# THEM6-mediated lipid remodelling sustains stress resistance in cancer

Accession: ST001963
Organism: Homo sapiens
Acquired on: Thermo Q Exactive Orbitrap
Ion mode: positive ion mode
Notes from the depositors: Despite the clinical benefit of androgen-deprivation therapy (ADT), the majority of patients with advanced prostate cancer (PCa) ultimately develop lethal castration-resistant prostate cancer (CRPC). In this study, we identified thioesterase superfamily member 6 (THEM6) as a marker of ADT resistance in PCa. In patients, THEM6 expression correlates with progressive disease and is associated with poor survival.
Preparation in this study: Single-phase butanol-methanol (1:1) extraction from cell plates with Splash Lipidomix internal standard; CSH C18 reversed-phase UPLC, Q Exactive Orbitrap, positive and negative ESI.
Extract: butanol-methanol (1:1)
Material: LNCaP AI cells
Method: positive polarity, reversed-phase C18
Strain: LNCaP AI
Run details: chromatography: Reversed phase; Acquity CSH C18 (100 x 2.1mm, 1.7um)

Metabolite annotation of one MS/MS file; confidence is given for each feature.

add_spectrum(id="F1", precursor=796.7400, charge_state="1+", rt_seconds=851, mzs=[57.0702,67.0546,69.0701,71.0857,81.0701,83.0855,85.1013,95.0856,97.1016,109.1013,111.1166,123.1167,137.1329,211.2056,239.2359,303.2958,362.2818,495.4430,523.4728,524.4763,537.4886,551.5037,552.5021,579.5378], intensities=[5,1,2,7,6,4,5,9,2,7,2,4,1,7,9,1,1,8,100,1,16,54,2,2], ion=["C4H9+","","","C5H11+","C6H9+","C6H11+","C6H13+","C7H11+","","C8H13+","","","","C14H27O+","","","","C31H59O4+","C33H63O4+","","C34H65O4+","C35H67O4+","",""])
Annotation: Lipid: TG 46:0 (C49H94O6, [M+NH4]+).

add_spectrum(id="F2", precursor=902.8159, charge_state="1+", rt_seconds=852, mzs=[318.2673,381.7596,481.2532,596.9138,603.5323], intensities=[72,84,70,73,100], ion=["","","","","C39H71O4+"])
Annotation: [M+NH4]+ of TG 54:3, C57H104O6 (rule-based lipid annotation).

add_spectrum(id="F3", precursor=848.7712, charge_state="1+", rt_seconds=855, mzs=[67.0536,69.0692,71.0848,81.0689,83.0846,85.1002,95.0845,97.1002,109.1013,111.1170,121.1012,123.1170,135.1169,149.1326,219.2110,237.2212,239.2372,247.2423,265.2524,313.2736,339.2896,523.4728,547.4728,549.4880,551.5047,575.5037,577.5195,603.5349], intensities=[3,4,5,10,7,3,10,6,7,3,7,5,7,3,4,7,6,3,9,12,10,5,4,100,12,63,83,18], ion=["","C5H9+","C5H11+","","","","","","C8H13+","","C9H13+","C9H15+","C10H15+","","C16H27+","C16H29O+","C16H31O+","","C18H33O+","C19H37O3+","C21H39O3+","C33H63O4+","","C35H65O4+","C35H67O4+","C37H67O4+","C37H69O4+","C39H71O4+"])
Annotation: Lipid: TG 50:2 (C53H98O6, [M+NH4]+).

add_spectrum(id="F4", precursor=822.7551, charge_state="1+", rt_seconds=856, mzs=[57.0703,67.0545,69.0700,71.0857,81.0700,83.0856,85.1013,95.0856,97.1015,109.1013,121.1014,123.1174,135.1170,137.1330,219.2115,237.2212,239.2362,265.2516,285.2433,313.2736,521.4537,523.4736,537.4848,549.4886,551.5037,551.6315,563.4999,577.5206], intensities=[6,4,3,7,9,7,7,12,4,7,4,2,7,3,8,4,8,2,3,24,11,33,3,100,89,2,7,26], ion=["C4H9+","","","C5H11+","C6H9+","C6H11+","C6H13+","C7H11+","","C8H13+","","","C10H15+","","C16H27+","","C16H31O+","","","C19H37O3+","","C33H63O4+","","C35H65O4+","C35H67O4+","","","C37H69O4+"])
Annotation: [M+NH4]+ of TG 48:1, C51H96O6 (rule-based lipid annotation).

add_spectrum(id="F5", precursor=836.7711, charge_state="1+", rt_seconds=859, mzs=[78.0228,81.0699,83.0857,95.0854,97.1010,109.1012,123.1171,156.1711,163.1469,184.2235,313.2713,327.2910,419.0666,537.4882,549.4916,551.5020,563.5008,565.5151,577.5220,591.5341], intensities=[5,8,18,12,6,8,6,4,5,5,5,6,6,76,37,19,100,46,69,25], ion=["","C6H9+","C6H11+","C7H11+","C7H13+","C8H13+","C9H15+","","","","","C20H39O3+","","C34H65O4+","","C35H67O4+","","","C37H69O4+","C38H71O4+"])
Annotation: [M+NH4]+ of TG 49:1, C52H98O6 (rule-based lipid annotation).
